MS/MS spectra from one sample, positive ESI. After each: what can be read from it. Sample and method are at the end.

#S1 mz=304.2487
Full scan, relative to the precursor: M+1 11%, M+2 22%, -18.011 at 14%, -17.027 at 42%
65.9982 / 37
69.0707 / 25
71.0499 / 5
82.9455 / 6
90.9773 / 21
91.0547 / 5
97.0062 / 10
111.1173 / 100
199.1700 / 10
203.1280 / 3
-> The ion is C16H34NO4+. Likely class: Carboxylic acids and derivatives. Confidence 0.99. RT = 565 s CE 27.5.
Fragment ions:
199.1700: C12H23O2+ loss of C4H11NO2
111.1173: C8H15+ loss of C8H19NO4
91.0547: C7H7+
71.0499: C4H7O+
69.0707: C5H9+

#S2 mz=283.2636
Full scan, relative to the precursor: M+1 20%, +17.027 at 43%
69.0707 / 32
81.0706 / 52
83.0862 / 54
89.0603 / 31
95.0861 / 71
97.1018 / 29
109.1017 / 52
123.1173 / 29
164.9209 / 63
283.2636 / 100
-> Likely formula C18H34O2 ([M+H]+, ion C18H35O2+). Confidence 0.92. RT = 565 s CE 27.5.
Fragment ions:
283.2636: C18H35O2+ (precursor)
123.1173: C9H15+ loss of C9H20O2
109.1017: C8H13+ loss of C10H22O2
97.1018: C7H13+ loss of C11H22O2
95.0861: C7H11+ loss of C11H24O2
83.0862: C6H11+
81.0706: C6H9+
69.0707: C5H9+

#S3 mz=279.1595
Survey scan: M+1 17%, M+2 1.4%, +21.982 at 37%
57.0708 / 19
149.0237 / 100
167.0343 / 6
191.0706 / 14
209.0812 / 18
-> Likely formula C16H22O4 ([M+H]+, ion C16H23O4+). Confidence 0.96. RT = 566 s CE 27.5.
Structure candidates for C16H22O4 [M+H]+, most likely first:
2-O-pentan-2-yl 1-O-propyl benzene-1,2-dicarboxylate, CCCOC(=O)c1ccccc1C(=O)OC(C)CCC 6%
Dibutyl phthalate, CCCCOC(=O)c1ccccc1C(=O)OCCCC 4%
Diisobutyl phthalate, CC(C)COC(=O)c1ccccc1C(=O)OCC(C)C 3%
something else 87%
Fragment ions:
209.0812: C11H13O4+ loss of C5H10
191.0706: C11H11O3+ loss of C5H12O
167.0343: C8H7O4+ loss of C8H16
149.0237: C8H5O3+ loss of C8H18O
57.0708: C4H9+

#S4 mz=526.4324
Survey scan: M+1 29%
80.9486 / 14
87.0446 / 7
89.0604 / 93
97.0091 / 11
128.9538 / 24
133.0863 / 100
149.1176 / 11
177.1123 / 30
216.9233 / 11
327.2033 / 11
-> Likely formula C27H56O8 ([M+NH4]+, ion C27H60NO8+). Confidence 0.91. RT = 568 s CE 27.5.
Structure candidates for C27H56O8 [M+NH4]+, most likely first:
CCCCCCCCCCCCCOCCOCCOCCOCCOCCOCCOCCO 27%
CC(C)CCCCCCCCCCOCCOCCOCCOCCOCCOCCOCCO 7%
CCCCCCCCCCCC(C)OCCOCCOCCOCCOCCOCCOCCO (in silico) 4%
something else 62%
Fragment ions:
327.2033: C14H31O8+ loss of C13H29N
149.1176: C7H17O3+
87.0446: C4H7O2+

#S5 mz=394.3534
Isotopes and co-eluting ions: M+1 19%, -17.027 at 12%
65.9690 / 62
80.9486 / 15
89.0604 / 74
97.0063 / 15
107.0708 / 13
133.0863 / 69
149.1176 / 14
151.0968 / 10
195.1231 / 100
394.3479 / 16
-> Likely formula C21H44O5 ([M+NH4]+, ion C21H48NO5+). Confidence 0.94. RT = 570 s CE 27.5.
Structure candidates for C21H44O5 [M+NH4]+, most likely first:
2-[2-[2-(2-tridecoxyethoxy)ethoxy]ethoxy]ethanol, CCCCCCCCCCCCCOCCOCCOCCOCCO 13%
2-[2-[2-(2-tridecan-7-yloxyethoxy)ethoxy]ethoxy]ethanol, CCCCCCC(CCCCCC)OCCOCCOCCOCCO 6%
CCCCCCCCCCCC(C)OCCOCCOCCOCCO (in silico) 4%
something else 77%
Fragment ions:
195.1231: C8H19O5+ loss of C13H29N
151.0968: C6H15O4+
149.1176: C7H17O3+
107.0708: C4H11O3+

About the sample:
Species: Homo sapiens
Mass spectrometer: Thermo Q Exactive Orbitrap
Preparation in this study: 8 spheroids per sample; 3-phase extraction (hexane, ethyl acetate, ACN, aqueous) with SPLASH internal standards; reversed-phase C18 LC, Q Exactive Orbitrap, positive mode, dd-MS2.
Material: Adipocyte spheroids
Time: day 19
Method: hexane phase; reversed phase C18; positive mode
Treatment: adipogenic differentiation cocktail
Strain: TERT-hWA
Extract: hexane phase
Title: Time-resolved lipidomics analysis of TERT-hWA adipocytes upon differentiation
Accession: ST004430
